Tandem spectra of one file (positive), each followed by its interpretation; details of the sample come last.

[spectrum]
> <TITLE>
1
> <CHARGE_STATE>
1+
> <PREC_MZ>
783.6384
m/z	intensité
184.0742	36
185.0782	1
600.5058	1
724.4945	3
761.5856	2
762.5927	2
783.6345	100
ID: SM 40:3;O2, C45H87N2O6P, [M+H]+; sphingomyelin by its class-specific fragments. tR 407 s.

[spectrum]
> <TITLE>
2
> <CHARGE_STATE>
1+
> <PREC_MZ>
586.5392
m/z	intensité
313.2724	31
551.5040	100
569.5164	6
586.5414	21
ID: C35H72NO5+; most likely C35H68O5 as [M+NH4]+. No structure assigned. Likely class: Glycerolipids. tR 478 s.

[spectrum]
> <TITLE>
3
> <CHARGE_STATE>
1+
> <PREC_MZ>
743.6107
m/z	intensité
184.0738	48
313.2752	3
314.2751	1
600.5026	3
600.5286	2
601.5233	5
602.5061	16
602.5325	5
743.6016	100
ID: C42H84N2O6P+; most likely C42H83N2O6P as [M+H]+. No structure assigned. tR 384 s.

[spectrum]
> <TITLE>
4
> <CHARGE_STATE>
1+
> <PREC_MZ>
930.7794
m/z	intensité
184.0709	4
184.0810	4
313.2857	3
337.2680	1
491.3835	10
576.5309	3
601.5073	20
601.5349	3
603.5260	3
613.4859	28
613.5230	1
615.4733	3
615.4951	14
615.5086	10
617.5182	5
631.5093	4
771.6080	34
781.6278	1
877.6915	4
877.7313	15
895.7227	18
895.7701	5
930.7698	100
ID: Ion formula C57H104NO8+; adduct and structure open. Likely class: Glycerolipids. tR 517 s.

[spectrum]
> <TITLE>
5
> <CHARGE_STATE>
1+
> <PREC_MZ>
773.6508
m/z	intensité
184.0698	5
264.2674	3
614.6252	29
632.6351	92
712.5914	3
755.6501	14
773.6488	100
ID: Main product ions: 632.6351 C42H82NO2+, 614.6252 C42H80NO+. Ion formula C44H90N2O6P+; adduct and structure open. Likely class: Organic phosphoric acids and derivatives. tR 498 s.

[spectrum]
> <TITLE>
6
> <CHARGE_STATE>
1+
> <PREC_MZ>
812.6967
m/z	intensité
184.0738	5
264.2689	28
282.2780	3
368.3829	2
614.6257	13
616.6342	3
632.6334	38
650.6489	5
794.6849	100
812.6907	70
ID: C48H93NO8, [M+H]+: HexCer 18:1;O2/24:0 or an isomer (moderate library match). Class: hexosylceramide. tR 507 s.

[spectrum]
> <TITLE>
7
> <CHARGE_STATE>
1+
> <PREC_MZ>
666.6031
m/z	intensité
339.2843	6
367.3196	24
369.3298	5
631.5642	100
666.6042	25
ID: C41H80NO5+; most likely C41H76O5 as [M+NH4]+. No structure assigned. Likely class: Glycerolipids. tR 516 s.

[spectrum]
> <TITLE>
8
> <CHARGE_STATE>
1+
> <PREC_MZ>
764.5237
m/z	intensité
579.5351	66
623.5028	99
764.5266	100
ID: Level 3: PE 38:6 | C43H74NO8P | [M+H]+. tR 379 s.

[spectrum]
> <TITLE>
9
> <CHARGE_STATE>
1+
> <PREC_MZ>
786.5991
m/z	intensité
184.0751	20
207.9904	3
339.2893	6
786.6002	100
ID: Assigned ions: 339.2893 C21H39O3+, 184.0751 C12H10NO+. Ion formula C44H85NO8P+; adduct and structure open. Likely class: Glycerophospholipids. tR 519 s.

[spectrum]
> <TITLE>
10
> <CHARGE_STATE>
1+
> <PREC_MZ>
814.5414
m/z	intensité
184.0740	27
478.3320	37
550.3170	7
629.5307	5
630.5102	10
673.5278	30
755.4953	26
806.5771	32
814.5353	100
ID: Assigned ions: 478.3320 C31H44NO3+, 184.0740 C5H15NO4P+. Precursor ion composition C47H77NO8P+; no structure assigned. tR 369 s.

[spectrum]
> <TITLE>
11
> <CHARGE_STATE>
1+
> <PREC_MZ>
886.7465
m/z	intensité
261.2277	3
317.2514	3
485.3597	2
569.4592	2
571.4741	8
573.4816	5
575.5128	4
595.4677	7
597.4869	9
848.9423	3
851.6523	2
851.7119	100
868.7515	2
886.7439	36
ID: Assigned ions: 851.7119 C55H95O6+, 597.4869 C39H65O4+, 571.4741 C37H63O4+. Ion formula probably C55H100NO7+. tR 530 s.

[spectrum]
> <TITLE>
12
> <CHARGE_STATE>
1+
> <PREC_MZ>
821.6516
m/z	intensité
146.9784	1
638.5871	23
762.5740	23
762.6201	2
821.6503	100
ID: C46H91N2NaO6P+; most likely C46H91N2O6P as [M+Na]+. No structure assigned. tR 458 s.

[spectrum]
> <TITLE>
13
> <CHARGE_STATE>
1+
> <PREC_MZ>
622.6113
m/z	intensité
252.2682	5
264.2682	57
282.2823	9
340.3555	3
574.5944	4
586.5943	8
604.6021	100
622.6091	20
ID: C40H80NO3+; most likely C40H79NO3 as [M+H]+. No structure assigned. Likely class: Sphingolipids. tR 508 s.

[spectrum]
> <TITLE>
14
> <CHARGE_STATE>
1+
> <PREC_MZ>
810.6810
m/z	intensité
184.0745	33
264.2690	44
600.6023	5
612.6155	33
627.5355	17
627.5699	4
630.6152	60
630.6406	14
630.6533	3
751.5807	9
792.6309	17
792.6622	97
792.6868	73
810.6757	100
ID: Main product ions: 630.6152 C42H80NO2+, 264.2690 C18H34N+. HexCer 18:1;O2/24:1, C48H91NO8, [M+H]+; hexosylceramide by its class-specific fragments. tR 479 s.

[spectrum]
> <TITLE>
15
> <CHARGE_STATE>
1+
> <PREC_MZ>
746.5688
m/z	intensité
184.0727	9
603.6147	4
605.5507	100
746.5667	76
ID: Main product ions: 605.5507 C39H73O4+, 184.0727 C5H15NO4P+. Ion formula C41H81NO8P+; adduct and structure open. Likely class: Glycerophospholipids. tR 448 s.

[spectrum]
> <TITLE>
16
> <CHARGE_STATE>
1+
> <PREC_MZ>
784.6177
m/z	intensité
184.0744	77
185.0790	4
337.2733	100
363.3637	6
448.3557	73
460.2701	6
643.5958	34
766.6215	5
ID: Fragment formulas: 448.3557 C24H51NO4P+, 363.3637 C25H47O+, 337.2733 C21H37O3+. Ion formula C45H87NO7P+; adduct and structure open. Likely class: Glycerophospholipids. tR 503 s.

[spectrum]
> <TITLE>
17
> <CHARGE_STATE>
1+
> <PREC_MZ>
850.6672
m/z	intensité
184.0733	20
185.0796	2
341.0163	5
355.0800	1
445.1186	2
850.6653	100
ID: Lipid: PC O-42:5 (C50H92NO7P, [M+H]+). tR 461 s.

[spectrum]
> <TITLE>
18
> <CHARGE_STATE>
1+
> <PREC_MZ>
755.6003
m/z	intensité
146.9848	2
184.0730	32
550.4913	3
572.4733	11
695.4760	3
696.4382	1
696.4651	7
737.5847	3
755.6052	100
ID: Fragments: 184.0730 C5H15NO4P+, 146.9848 C4H4O4P+. C43H84N2O6P+; most likely C43H83N2O6P as [M+H]+. No structure assigned. Likely class: Sphingolipids. tR 367 s.

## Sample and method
This injection: run type: pooled QC
Data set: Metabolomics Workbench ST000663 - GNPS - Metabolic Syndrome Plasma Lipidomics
